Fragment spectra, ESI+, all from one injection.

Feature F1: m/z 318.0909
72.0815: 4
86.0970: 13
96.0450: 3
102.0552: 5 (C4H8NO2+)
124.0398: 3
124.0759: 3
132.1022: 8
134.0601: 9 (C8H8NO+)
135.0555: 8 (C7H7N2O+)
135.0681: 5
141.0660: 12 (C6H9N2O2+)
159.0765: 11 (C6H11N2O3+)
166.0198: 20 (C7H6N2OS+•)
166.0327: 11 (C8H8NOS+)
167.0276: 24 (C7H7N2OS+)
173.1286: 20
184.0437: 3
187.0719: 11
201.1237: 6
267.0998: 5
300.0803: 100 (C15H14N3O2S+)
318.0908: 21 (C15H16N3O3S+ precursor)
-> Ion C15H16N3O3S+, likely [M+H]+ of C15H15N3O3S; structure open. Likely class: Benzimidazoles. Eluted at 43 s.
Candidates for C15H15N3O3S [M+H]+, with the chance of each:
- Cc1c(CSc2nc3ccc(O)cc3[nH]2)[nH]cc(CO)c1=O (in silico), p=0.10
- none of these, p=0.90

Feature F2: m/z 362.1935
56.0503: 8 (C3H6N+)
70.0659: 19 (C4H8N+)
72.0815: 10 (C4H10N+)
74.0608: 22 (C3H8NO+)
84.0449: 16 (C4H6NO+)
84.0814: 16 (C5H10N+)
86.0971: 100 (C5H12N+)
101.0714: 10 (C4H9N2O+)
102.0555: 25 (C4H8NO2+)
118.0866: 8 (C5H12NO2+)
120.0658: 42 (C4H10NO3+)
129.1026: 11 (C6H13N2O+)
148.0607: 8 (C5H10NO4+)
187.1443: 64 (C9H19N2O2+)
197.1292: 23 (C10H17N2O2+)
201.1235: 24 (C9H17N2O3+)
215.1391: 72 (C10H19N2O3+)
225.1236: 8 (C11H17N2O3+)
231.0984: 10 (C9H15N2O5+)
243.1345: 10 (C11H19N2O4+)
301.1317: 18
326.1719: 11 (C15H24N3O5+)
-> Ion C15H28N3O7+, likely [M+H]+ of C15H27N3O7; structure open. Likely class: Polypeptides. Eluted at 32 s.
Candidates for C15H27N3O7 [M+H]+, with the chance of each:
- Leu-Thr-Glu, CC(C)CC(N)C(=O)NC(C(=O)NC(CCC(=O)O)C(=O)O)C(C)O, p=0.12
- Ile-Thr-Glu, CCC(C)C(N)C(=O)NC(C(=O)NC(CCC(=O)O)C(=O)O)C(C)O, p=0.09
- none of these, p=0.79

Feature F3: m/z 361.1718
70.0659: 21 (C4H8N+)
72.0815: 29 (C4H10N+)
74.0606: 13 (C3H8NO+)
84.0451: 29 (C4H6NO+)
84.0815: 74 (C5H10N+)
86.0970: 95 (C5H12N+)
87.0560: 14 (C3H7N2O+)
88.0401: 13 (C3H6NO2+)
102.0556: 15 (C4H8NO2+)
120.0661: 15 (C4H10NO3+)
129.1025: 92 (C6H13N2O+)
130.0501: 25 (C5H8NO3+)
133.0611: 14 (C4H9N2O3+)
141.1026: 14 (C7H13N2O+)
147.0764: 44 (C5H11N2O3+)
155.1180: 25 (C8H15N2O+)
183.1128: 32 (C9H15N2O2+)
187.1443: 32 (C9H19N2O2+)
196.1440: 15 (C10H18N3O+)
200.1396: 100 (C9H18N3O2+)
201.1234: 17 (C9H17N2O3+)
228.1347: 17 (C10H18N3O3+)
-> Ion C14H25N4O7+, likely [M+H]+ of C14H24N4O7; structure open. Eluted at 26 s.

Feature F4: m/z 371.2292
70.0658: 54 (C4H8N+)
72.0814: 4
84.0813: 4 (C5H10N+)
86.0971: 11 (C5H12N+)
102.0554: 3
129.1034: 3
147.0747: 3
157.1338: 12 (C8H17N2O+)
160.1217: 3
187.1079: 100 (C8H15N2O3+)
202.0758: 3
311.1695: 3
353.1802: 4
-> Ion C17H31N4O5+, likely [M+H]+ of C17H30N4O5; structure open. Likely class: Polypeptides. Eluted at 59 s.

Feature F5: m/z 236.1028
72.0816: 5 (C4H10N+)
72.9764: 3
84.0812: 7 (C5H10N+)
86.0971: 8
120.0814: 5 (C8H10N+)
132.0791: 4
149.8457: 4
150.0662: 12 (C7H8N3O+)
168.8791: 4
177.0743: 5
186.9525: 4
194.0995: 4
218.0929: 93 (C11H12N3O2+)
236.1037: 100 (C11H14N3O3+ precursor)
-> Ion C11H14N3O3+, likely [M+H]+ of C11H13N3O3; structure open. Likely class: Carboxylic acids and derivatives. Eluted at 60 s.

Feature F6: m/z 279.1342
64.8918: 4
70.0658: 43 (C4H8N+)
72.0817: 9 (C4H10N+)
74.0607: 7 (C3H8NO+)
84.0812: 4 (C5H10N+)
86.0970: 13 (C5H12N+)
116.0710: 100 (C5H10NO2+)
118.8618: 3
129.9439: 4
136.0759: 87 (C8H10NO+)
141.1029: 6 (C7H13N2O+)
147.0437: 7 (C9H7O2+)
149.0238: 18 (C8H5O3+)
169.1345: 5
215.1398: 12
235.7887: 4
255.7673: 4
261.1237: 44 (C14H17N2O3+)
279.1345: 80 (C14H19N2O4+ precursor)
-> Ion C14H19N2O4+, likely [M+H]+ of C14H18N2O4; structure open. Likely class: Carboxylic acids and derivatives. Eluted at 39 s.
Candidates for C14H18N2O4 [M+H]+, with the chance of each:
- tyrosyl-proline, NC(Cc1ccc(O)cc1)C(=O)N1CCCC1C(=O)O, p=0.30
- none of these, p=0.70

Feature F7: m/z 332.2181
55.0550: 5 (C4H7+)
70.0659: 5 (C4H8N+)
72.0816: 29 (C4H10N+)
84.0450: 7 (C4H6NO+)
84.0814: 8 (C5H10N+)
86.0970: 100 (C5H12N+)
90.0556: 11 (C3H8NO2+)
101.0600: 3
102.0556: 4 (C4H8NO2+)
120.0809: 3
129.1024: 6 (C6H13N2O+)
157.1339: 3
185.1651: 47 (C10H21N2O+)
197.1284: 7 (C10H17N2O2+)
201.0866: 5 (C8H13N2O4+)
201.1233: 3
213.1596: 18 (C11H21N2O2+)
215.1389: 17 (C10H19N2O3+)
243.1342: 7 (C11H19N2O4+)
301.1321: 3
314.2090: 4 (C15H28N3O4+)
315.2292: 4
-> Ion C15H30N3O5+, likely [M+H]+ of C15H29N3O5; structure open. Likely class: Polypeptides. Eluted at 38 s.
Candidates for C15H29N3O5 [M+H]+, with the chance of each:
- Leu-Val-Thr, CC(C)CC(N)C(=O)NC(C(=O)NC(C(=O)O)C(C)O)C(C)C, p=0.09
- Val-Leu-Thr, CC(C)CC(NC(=O)C(N)C(C)C)C(=O)NC(C(=O)O)C(C)O, p=0.05
- Ile-Val-Thr, CCC(C)C(N)C(=O)NC(C(=O)NC(C(=O)O)C(C)O)C(C)C, p=0.04
- none of these, p=0.82

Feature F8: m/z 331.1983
72.0815: 35 (C4H10N+)
83.0611: 19 (C4H7N2+)
84.0450: 12 (C4H6NO+)
84.0814: 11 (C5H10N+)
86.0970: 100 (C5H12N+)
101.0716: 8 (C4H9N2O+)
127.0868: 15 (C6H11N2O+)
129.1024: 18 (C6H13N2O+)
132.1021: 81 (C6H14NO2+)
141.1025: 11 (C7H13N2O+)
154.0977: 55 (C7H12N3O+)
155.0813: 46 (C7H11N2O2+)
157.1340: 8 (C8H17N2O+)
169.0969: 15 (C8H13N2O2+)
172.1081: 11 (C7H14N3O2+)
182.0926: 36 (C8H12N3O2+)
183.0761: 13 (C8H11N2O3+)
186.1240: 61 (C8H16N3O2+)
200.1031: 12 (C8H14N3O3+)
203.1392: 7 (C9H19N2O3+)
214.1183: 18 (C9H16N3O3+)
313.1874: 38 (C14H25N4O4+)
-> Ion C14H27N4O5+, likely [M+H]+ of C14H26N4O5; structure open. Eluted at 42 s.

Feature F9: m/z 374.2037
70.0659: 17 (C4H8N+)
72.0816: 18 (C4H10N+)
84.0450: 24 (C4H6NO+)
84.0815: 42 (C5H10N+)
86.0971: 83 (C5H12N+)
87.0560: 10 (C3H7N2O+)
88.0402: 13 (C3H6NO2+)
101.0713: 13 (C4H9N2O+)
110.0717: 11 (C5H8N3+)
129.0662: 11 (C5H9N2O2+)
129.1024: 44 (C6H13N2O+)
130.0501: 62 (C5H8NO3+)
133.0610: 10 (C4H9N2O3+)
141.1024: 12 (C7H13N2O+)
147.0766: 100 (C5H11N2O3+)
147.1134: 9 (C6H15N2O2+)
155.1181: 20 (C8H15N2O+)
183.1129: 29 (C9H15N2O2+)
200.1395: 100 (C9H18N3O2+)
228.1345: 19 (C10H18N3O3+)
260.1606: 9 (C11H22N3O4+)
270.1454: 15 (C12H20N3O4+)
-> Ion C15H28N5O6+, likely [M+H]+ of C15H27N5O6; structure open. Likely class: Polypeptides. Eluted at 26 s.

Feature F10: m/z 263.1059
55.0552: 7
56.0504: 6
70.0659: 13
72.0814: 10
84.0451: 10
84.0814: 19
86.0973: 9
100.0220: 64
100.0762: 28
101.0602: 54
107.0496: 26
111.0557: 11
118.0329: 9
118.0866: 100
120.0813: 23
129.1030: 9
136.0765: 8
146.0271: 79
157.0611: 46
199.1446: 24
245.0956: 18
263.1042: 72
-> Unassigned. Eluted at 27 s.

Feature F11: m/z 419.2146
70.0658: 17 (C4H8N+)
72.0814: 47 (C4H10N+)
74.0610: 13 (C3H8NO+)
84.0452: 8 (C4H6NO+)
84.0814: 19 (C5H10N+)
86.0970: 92 (C5H12N+)
101.0716: 7 (C4H9N2O+)
102.0554: 15 (C4H8NO2+)
110.0716: 13 (C5H8N3+)
120.0809: 8 (C8H10N+)
129.1026: 14 (C6H13N2O+)
148.0602: 9 (C5H10NO4+)
173.0921: 8 (C7H13N2O3+)
173.1289: 22 (C8H17N2O2+)
175.1193: 8 (C6H15N4O2+)
187.1450: 9 (C9H19N2O2+)
201.0866: 10 (C8H13N2O4+)
201.1228: 27
203.1021: 10
219.1347: 14 (C9H19N2O4+)
373.2082: 22 (C16H29N4O6+)
419.2144: 100 (C17H31N4O8+ precursor)
-> Ion C17H31N4O8+, likely [M+H]+ of C17H30N4O8; structure open. Eluted at 33 s.

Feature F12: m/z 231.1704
55.0551: 5 (C4H7+)
72.0815: 100 (C4H10N+)
86.0970: 97 (C5H12N+)
118.0866: 4
132.1021: 8 (C6H14NO2+)
185.1650: 6 (C10H21N2O+)
231.1702: 10 (C11H23N2O3+ precursor)
-> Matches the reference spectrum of ValylIsoleucine. Formula C11H22N2O3, ion [M+H]+, structure CCC(C)C(NC(=O)C(N)C(C)C)C(=O)O. Regioisomers cannot be ruled out by MS2. Eluted at 51 s.

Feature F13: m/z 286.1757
70.0659: 78 (C4H8N+)
72.0816: 21 (C4H10N+)
84.0451: 13 (C4H6NO+)
84.0814: 32 (C5H10N+)
86.0971: 100 (C5H12N+)
110.0718: 13 (C5H8N3+)
112.0876: 9 (C5H10N3+)
116.0710: 20 (C5H10NO2+)
125.0236: 11 (C6H5O3+)
129.1028: 15 (C6H13N2O+)
130.0503: 16 (C5H8NO3+)
130.0871: 9 (C6H12NO2+)
141.1024: 18 (C7H13N2O+)
169.0976: 17 (C8H13N2O2+)
173.0930: 8 (C7H13N2O3+)
182.1180: 8 (C10H16NO2+)
183.1132: 18 (C9H15N2O2+)
201.0874: 12 (C8H13N2O4+)
215.1390: 74 (C10H19N2O3+)
240.1336: 13
258.1567: 11
286.1776: 18 (C13H24N3O4+ precursor)
-> Ion C13H24N3O4+, likely [M+H]+ of C13H23N3O4; structure open. Likely class: Carboxylic acids and derivatives. Eluted at 34 s.
Candidates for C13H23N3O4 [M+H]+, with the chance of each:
- Ala-Val-Pro, CC(N)C(=O)NC(C(=O)N1CCCC1C(=O)O)C(C)C, p=0.30
- none of these, p=0.70

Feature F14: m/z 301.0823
70.0660: 29
72.0815: 7
84.0450: 7 (C4H6NO+)
84.0812: 11
86.0971: 15
129.1022: 7
141.1036: 5
170.1017: 5
184.0439: 10
229.1556: 8
255.0776: 8 (C14H11N2O3+)
283.0716: 100 (C15H11N2O4+)
301.0831: 96 (C15H13N2O5+ precursor)
-> Ion C15H13N2O5+, likely [M+H]+ of C15H12N2O5; structure open. Eluted at 61 s.
Candidates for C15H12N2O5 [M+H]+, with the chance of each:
- CN(C)c1ccc2nc3c(C(=O)O)cc(=O)c(O)c-3oc2c1, p=0.36
- CC(=O)c1cc(N=Nc2ccc(O)c(C(=O)O)c2)ccc1O, p=0.09
- 5-[[4-(carboxymethyl)phenyl]diazenyl]-2-hydroxybenzoic acid, O=C(O)Cc1ccc(N=Nc2ccc(O)c(C(=O)O)c2)cc1, p=0.07
- none of these, p=0.48

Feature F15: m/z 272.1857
70.0659: 12 (C4H8N+)
72.0815: 3 (C4H10N+)
84.0815: 4 (C5H10N+)
86.0971: 12 (C5H12N+)
116.0711: 2 (C5H10NO2+)
127.0872: 3
129.1025: 3
130.0502: 2 (C5H8NO3+)
143.1179: 2
155.0813: 2
175.1191: 4
187.0715: 2
194.1539: 3 (C12H20NO+)
208.1097: 2 (C12H16O3+•)
210.1856: 2 (C13H24NO+)
212.1646: 7 (C12H22NO2+)
215.1390: 4
236.1030: 2
236.1648: 4 (C14H22NO2+)
254.1126: 2
254.1754: 10 (C14H24NO3+)
272.1864: 100 (C14H26NO4+ precursor)
-> Ion C14H26NO4+, likely [M+H]+ of C14H25NO4; structure open. Eluted at 30 s.

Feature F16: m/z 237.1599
55.0551: 28 (C4H7+)
59.0500: 5 (C3H7O+)
72.0814: 8 (C4H10N+)
79.0676: 2
83.0498: 14 (C5H7O+)
84.0813: 7 (C5H10N+)
86.0968: 5 (C5H12N+)
94.0655: 2
101.0602: 52 (C5H9O2+)
110.0716: 2
120.0809: 7 (C8H10N+)
129.1018: 3 (C6H13N2O+)
137.1075: 74 (C8H13N2+)
175.1230: 3 (C11H15N2+)
237.1597: 100 (C13H21N2O2+ precursor)
-> Composition C13H21N2O2+; not identified further. Eluted at 42 s.

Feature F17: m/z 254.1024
55.0550: 17 (C4H7+)
83.0499: 6 (C5H7O+)
84.0816: 9 (C5H10N+)
101.0603: 28 (C5H9O2+)
112.0394: 7 (C5H6NO2+)
140.0343: 100 (C6H6NO3+)
154.0500: 100 (C7H8NO3+)
194.0808: 7 (C10H12NO3+)
208.2207: 6
236.1045: 8
254.1039: 18 (C12H16NO5+ precursor)
-> Composition C12H16NO5+; not identified further. Eluted at 56 s.

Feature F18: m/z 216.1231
74.0607: 4 (C3H8NO+)
84.0813: 3
101.0602: 5 (C5H9O2+)
129.1023: 2
138.0919: 3
142.0865: 5 (C7H12NO2+)
143.8206: 2
151.0996: 4
156.1021: 100 (C8H14NO2+)
157.0260: 3
174.1126: 46 (C8H16NO3+)
180.1012: 3
182.0817: 2
183.0896: 4
216.1224: 11 (C10H18NO4+ precursor)
-> Composition C10H18NO4+; not identified further. Eluted at 58 s.

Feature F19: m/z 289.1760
70.0658: 3
84.0814: 3
86.0970: 4
98.0970: 9 (C6H12N+)
101.0602: 6 (C5H9O2+)
126.0917: 43 (C7H12NO+)
129.1023: 2
144.1021: 100 (C7H14NO2+)
154.0864: 48 (C8H12NO2+)
289.1756: 30 (C13H25N2O5+ precursor)
-> Ion C13H25N2O5+, likely [M+H]+ of C13H24N2O5; structure open. Likely class: Carboxylic acids and derivatives. Eluted at 31 s.

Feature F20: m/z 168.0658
69.0706: 85 (C5H9+)
70.0659: 18 (C4H8N+)
95.0497: 9 (C6H7O+)
97.0656: 11 (C6H9O+)
112.0761: 30 (C6H10NO+)
116.9661: 2
120.0816: 2
122.0602: 3
123.0443: 6 (C7H7O2+)
126.0554: 2
140.0351: 3
140.0708: 100 (C7H10NO2+)
141.0549: 5 (C7H9O3+)
150.0914: 2
168.0655: 34 (C8H10NO3+ precursor)
-> Composition C8H10NO3+; not identified further. Eluted at 40 s.

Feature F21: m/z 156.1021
55.0551: 3 (C4H7+)
67.0550: 3 (C5H7+)
69.0706: 16 (C5H9+)
74.0971: 2 (C4H12N+)
83.0859: 2 (C6H11+)
93.0705: 4 (C7H9+)
95.0860: 15 (C7H11+)
96.0448: 2 (C5H6NO+)
97.0653: 13 (C6H9O+)
98.0970: 5 (C6H12N+)
110.0605: 6 (C6H8NO+)
110.0715: 4
110.0969: 8 (C7H12N+)
111.0810: 6 (C7H11O+)
113.9639: 2
126.0916: 11 (C7H12NO+)
128.1073: 4 (C7H14NO+)
132.9581: 3
138.0915: 15 (C8H12NO+)
139.0755: 7 (C8H11O2+)
150.9680: 2
156.1021: 100 (C8H14NO2+ precursor)
-> Composition C8H14NO2+; not identified further. Eluted at 66 s.

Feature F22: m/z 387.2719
60.0565: 9
70.0659: 67 (C4H8N+)
72.0815: 9 (C4H10N+)
84.0450: 4 (C4H6NO+)
84.0813: 14 (C5H10N+)
86.0971: 18 (C5H12N+)
112.0875: 12 (C5H10N3+)
129.1029: 10 (C6H13N2O+)
140.0824: 7 (C6H10N3O+)
157.1089: 12 (C6H13N4O+)
169.1340: 7 (C9H17N2O+)
175.1199: 7 (C6H15N4O2+)
183.1497: 6 (C10H19N2O+)
187.1084: 8 (C8H15N2O3+)
211.1553: 16 (C10H19N4O+)
215.1387: 14 (C10H19N2O3+)
225.1705: 14
271.1779: 5 (C12H23N4O3+)
274.1877: 10 (C11H24N5O3+)
288.2031: 9 (C12H26N5O3+)
370.2453: 9 (C17H32N5O4+)
387.2710: 100 (C17H35N6O4+ precursor)
-> Ion C17H35N6O4+, likely [M+H]+ of C17H34N6O4; structure open. Eluted at 35 s.

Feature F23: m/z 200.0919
67.0550: 4 (C5H7+)
70.0658: 6
84.0451: 6
84.0813: 4
86.0970: 13
95.0495: 8 (C6H7O+)
98.0605: 4
109.0651: 10 (C7H9O+)
111.0807: 8 (C7H11O+)
122.0592: 4
123.0444: 22 (C7H7O2+)
126.0919: 6
136.0757: 5
137.0600: 45 (C8H9O2+)
140.0708: 11
154.0863: 43 (C8H12NO2+)
155.1176: 5
164.0712: 4
165.0547: 100 (C9H9O3+)
182.0813: 16 (C9H12NO3+)
183.0653: 85 (C9H11O4+)
200.0912: 30 (C9H14NO4+ precursor)
-> Composition C9H14NO4+; not identified further. Eluted at 41 s.

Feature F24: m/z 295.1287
55.0550: 5 (C4H7+)
56.0504: 4 (C3H6N+)
60.0452: 10 (C2H6NO+)
70.0659: 19 (C4H8N+)
72.0815: 15 (C4H10N+)
74.0608: 9 (C3H8NO+)
84.0451: 11 (C4H6NO+)
84.0814: 38 (C5H10N+)
85.0847: 5
86.0970: 26 (C5H12N+)
88.0400: 5 (C3H6NO2+)
101.0603: 5 (C5H9O2+)
110.0716: 5
120.0809: 19 (C8H10N+)
129.1025: 27 (C6H13N2O+)
130.0656: 5 (C9H8N+)
130.0866: 9 (C6H12NO2+)
147.1133: 6 (C6H15N2O2+)
152.0709: 9 (C8H10NO2+)
195.0768: 5 (C9H11N2O3+)
277.1204: 9
295.1299: 100 (C14H19N2O5+ precursor)
-> Ion C14H19N2O5+, likely [M+H]+ of C14H18N2O5; structure open. Eluted at 29 s.

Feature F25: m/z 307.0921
55.0550: 3
60.0453: 4 (C2H6NO+)
70.0659: 12 (C4H8N+)
72.0816: 7 (C4H10N+)
74.0609: 2
84.0448: 5 (C4H6NO+)
84.0816: 19 (C5H10N+)
86.0972: 11
110.0715: 3
129.1025: 7
130.0861: 2
132.0842: 8
147.0761: 2
188.0902: 2
216.0856: 2
232.0847: 5
233.0930: 10 (C12H13N2O3+)
247.1063: 3
261.0871: 87 (C13H13N2O4+)
290.1472: 3
307.0925: 100 (C14H15N2O6+ precursor)
-> Tentative composition C14H15N2O6+. Eluted at 33 s.
Candidates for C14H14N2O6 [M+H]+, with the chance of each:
- O=C(O)C(Cc1c[nH]c2ccccc12)NC(=O)C(O)C(=O)O (in silico), p=0.13
- none of these, p=0.87

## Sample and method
Organism or sample type: Homo sapiens
Mass spectrometer: Q Exactive
This injection: material: feces; clinical group: rheumatoid arthritis; method: C18 reverse phase, ESI positive, Q Exactive; extract: methanol-water (1:1); treatment: anti-inflammatory diet; time: visit T3
Study: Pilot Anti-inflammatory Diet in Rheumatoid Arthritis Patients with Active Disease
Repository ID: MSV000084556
